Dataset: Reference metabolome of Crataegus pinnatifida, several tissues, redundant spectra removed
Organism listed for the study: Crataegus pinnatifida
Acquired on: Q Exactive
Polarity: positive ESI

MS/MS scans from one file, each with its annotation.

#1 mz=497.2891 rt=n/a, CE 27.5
strong (>30%): 353.2102 [C23H29O3+] 113.0599 [C6H9O2+] 69.0341 [C4H5O+] 497.2907 [precursor] 335.1995 67.0548 [C5H7+] 85.0652 [C5H9O+] 71.0497 [C4H7O+]
medium (5-30%): 253.1218 [C17H17O2+] 105.0701 [C8H9+] 467.3474 95.0494 [C6H7O+] 181.1006 [C14H13+] 145.0854 [C7H13O3+] 267.1374 [C18H19O2+] 207.1158 279.1382 [C19H19O2+] 195.1167 [C15H15+] 225.0909 [C15H13O2+] 169.1015 [C13H13+] 95.0856 [C7H11+] 81.0703 [C6H9+]
ID: Composition C30H41O6+; not identified further.

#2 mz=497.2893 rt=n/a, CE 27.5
strong (>30%): 113.0599 [C6H9O2+] 181.1009 [C14H13+] 353.2101 335.2000 [C23H27O2+] 67.0549 [C5H7+] 95.0495 [C6H7O+] 71.0498 [C4H7O+] 195.1167 [C15H15+] 95.0858 [C7H11+]
medium (5-30%): 85.0653 [C5H9O+] 81.0703 [C6H9+] 69.0342 [C4H5O+] 105.0702 [C8H9+] 79.0548 [C6H7+] 155.0854 [C12H11+] 209.1325 [C16H17+] 59.0499 [C3H7O+] 93.0702 [C7H9+] 233.1308 131.0853 [C10H11+] 159.1167 [C12H15+] 107.0858 [C8H11+]
ID: Composition C30H41O6+; not identified further.

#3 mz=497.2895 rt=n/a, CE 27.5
strong (>30%): 353.2109 [C23H29O3+] 113.0599 [C6H9O2+] 335.1994 67.0550 [C5H7+] 85.0654 [C5H9O+]
medium (5-30%): 71.0498 [C4H7O+] 253.1224 [C17H17O2+] 95.0493 [C6H7O+] 69.0342 [C4H5O+] 105.0702 [C8H9+] 169.1015 [C13H13+] 59.0497 [C3H7O+] 279.1378 [C19H19O2+] 219.1169 [C17H15+] 227.1062 [C15H15O2+] 181.1013 [C14H13+] 207.1177 [C16H15+] 225.0913 [C15H13O2+] 79.0547 [C6H7+] 241.1210 267.1370 145.0861 [C7H13O3+]
ID: Composition C30H41O6+; not identified further.

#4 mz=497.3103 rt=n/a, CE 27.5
strong (>30%): 317.2468 [C21H33O2+] 299.2362 [C21H31O+] 335.2571 119.0855 [C9H11+] 173.1322 [C13H17+] 281.2256 133.1012 [C10H13+] 107.0858 [C8H11+]
medium (5-30%): 187.1479 [C14H19+] 95.0858 [C7H11+] 81.0704 [C6H9+] 93.0702 [C7H9+] 147.1166 [C11H15+] 159.1170 [C12H15+] 105.0701 [C8H9+] 199.1481 [C15H19+] 145.1013 [C11H13+] 131.0855 [C10H11+] 185.1324 [C14H17+] 91.0546 [C7H7+] 109.1015 [C8H13+] 135.1169 [C10H15+]
ID: Composition C27H45O8+; not identified further.

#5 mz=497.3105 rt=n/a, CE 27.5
strong (>30%): 299.2364 [C21H31O+] 281.2259 335.2573 [C21H35O3+] 85.0288 [C4H5O2+] 317.2470 [C21H33O2+] 171.1164 [C13H15+]
medium (5-30%): 109.1013 [C8H13+] 95.0858 [C7H11+] 255.2101 [C19H27+] 145.1008 [C11H13+] 81.0703 [C6H9+] 119.0854 [C9H11+] 173.1324 [C13H17+] 105.0701 [C8H9+] 107.0859 [C8H11+] 159.1167 [C12H15+] 147.1166 [C11H15+] 133.1011 [C10H13+] 199.1478 [C15H19+] 93.0702 [C7H9+] 137.0959 [C9H13O+] 121.1011 [C9H13+]
ID: Composition C27H45O8+; not identified further. Class: Steroids and steroid derivatives.

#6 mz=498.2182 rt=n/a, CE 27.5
strong (>30%): 169.0856 [C9H13O3+] 151.0752 [C9H11O2+] 95.0859 [C7H11+] 113.0235 [C5H5O3+]
medium (5-30%): 123.0805 [C8H11O+] 69.0342 [C4H5O+] 85.0289 [C4H5O2+] 133.0646 [C9H9O+] 97.0288 [C5H5O2+] 109.0651 [C7H9O+]
weak (<5%): 123.0441 [C7H7O2+] 67.0549 [C5H7+] 187.0964 87.0446 115.0390 81.0703 169.1222 93.0701 105.0700 57.0342 125.0595 133.0490
ID: Likely formula C20H32O13 ([M+NH4]+, ion C20H36NO13+).

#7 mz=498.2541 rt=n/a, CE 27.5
strong (>30%): 81.0704 [C6H9+] 93.0702 [C7H9+] 69.0341 [C4H5O+] 85.0289 [C4H5O2+] 97.0287 [C5H5O2+] 107.0857 [C8H11+] 133.1010 [C10H13+] 95.0494 [C6H7O+] 151.1115 [C10H15O+] 123.1167 [C9H15+] 105.0701 [C8H9+] 87.0445 [C4H7O2+] 115.0391 [C5H7O3+] 67.0549 [C5H7+] 83.0497 [C5H7O+] 91.0546 [C7H7+]
medium (5-30%): 133.0495 [C5H9O4+] 71.0498 [C4H7O+] 57.0343 [C3H5O+] 109.1015 [C8H13+] 55.0551 [C4H7+] 109.0650 [C7H9O+]
ID: Likely formula C21H36O12 ([M+NH4]+, ion C21H40NO12+).

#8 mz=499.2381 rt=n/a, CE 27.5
strong (>30%): 187.1326 [C10H19O3+] 81.0704 [C6H9+] 151.1117 [C10H15O+] 169.1220 [C10H17O2+] 71.0498 [C4H7O+] 123.1168 [C9H15+]
medium (5-30%): 85.0288 [C4H5O2+] 109.1013 [C8H13+] 69.0342 [C4H5O+] 97.0288 [C5H5O2+] 107.0858 [C8H11+] 157.1223 [C9H17O2+] 87.0446 [C4H7O2+] 139.1119 [C9H15O+] 93.0701 [C7H9+] 205.1431 [C10H21O4+] 69.0705 [C5H9+] 57.0343 [C3H5O+] 111.0808 [C7H11O+] 111.1170 [C8H15+] 95.0861 [C7H11+] 79.0548 [C6H7+]
ID: Composition C21H39O13+; not identified further.

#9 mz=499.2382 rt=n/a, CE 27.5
strong (>30%): 81.0704 [C6H9+] 187.1326 [C10H19O3+] 169.1219 [C10H17O2+] 71.0497 [C4H7O+] 123.1169 [C9H15+] 151.1116 [C10H15O+]
medium (5-30%): 109.1014 [C8H13+] 69.0341 [C4H5O+] 85.0288 [C4H5O2+] 107.0858 [C8H11+] 97.0287 [C5H5O2+] 69.0705 [C5H9+] 139.1118 [C9H15O+] 205.1430 [C10H21O4+] 157.1221 [C9H17O2+] 79.0548 [C6H7+] 87.0446 [C4H7O2+] 115.0389 [C5H7O3+] 57.0343 [C3H5O+] 93.0702 [C7H9+] 111.1170 [C8H15+] 97.0653 [C6H9O+]
ID: Composition C21H39O13+; not identified further.

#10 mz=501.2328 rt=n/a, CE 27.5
strong (>30%): 207.1376 [C13H19O2+] 123.0804 [C8H11O+] 149.0959 [C10H13O+]
medium (5-30%): 189.1269 [C13H17O+] 171.1376 [C10H19O2+] 109.0650 [C7H9O+] 107.0857 [C8H11+] 177.0541 [C10H9O3+] 109.1015 [C8H13+] 69.0341 [C4H5O+] 59.0499 [C3H7O+] 127.1116 [C8H15O+] 57.0342 [C3H5O+] 105.0699 [C8H9+] 145.0282 [C9H5O2+] 97.0287 [C5H5O2+] 85.0289 [C4H5O2+] 171.1163 [C13H15+] 119.0854 [C9H11+] 83.0496 [C5H7O+] 95.0857 [C7H11+] 172.1415
ID: Composition C24H37O11+; not identified further.

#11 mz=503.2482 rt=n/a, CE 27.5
strong (>30%): 133.1010 [C10H13+] 137.0959 [C9H13O+] 191.1428 [C13H19O+]
medium (5-30%): 209.1533 [C13H21O2+] 107.0857 [C8H11+] 135.0803 [C9H11O+] 121.1012 [C9H13+] 149.1323 [C11H17+] 109.0650 [C7H9O+] 81.0704 [C6H9+] 173.1321 [C13H17+] 109.1014 [C8H13+]
weak (<5%): 69.0341 [C4H5O+] 105.0701 [C8H9+] 91.0546 122.0727 69.0705 79.0546 119.0858 93.0700 131.0856 147.1168
ID: Composition C24H39O11+; not identified further. Class: Fatty Acyls.

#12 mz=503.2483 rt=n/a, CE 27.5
strong (>30%): 151.1115 [C10H15O+] 209.1533 [C13H21O2+] 191.1426 [C13H19O+] 121.1011 [C9H13+] 107.0858 [C8H11+]
medium (5-30%): 95.0858 [C7H11+] 149.1323 [C11H17+] 173.1322 [C13H17+] 125.0959 [C8H13O+] 109.1013 [C8H13+] 135.0804 [C9H11O+] 133.1010 [C10H13+] 149.0960 [C10H13O+] 163.1478 [C12H19+] 83.0496 [C5H7O+] 69.0341 [C4H5O+] 69.0704 [C5H9+] 81.0703 [C6H9+] 165.1270 [C11H17O+] 137.0958 [C9H13O+] 93.0702 [C7H9+] 147.1163 [C11H15+]
ID: Composition C24H39O11+; not identified further.
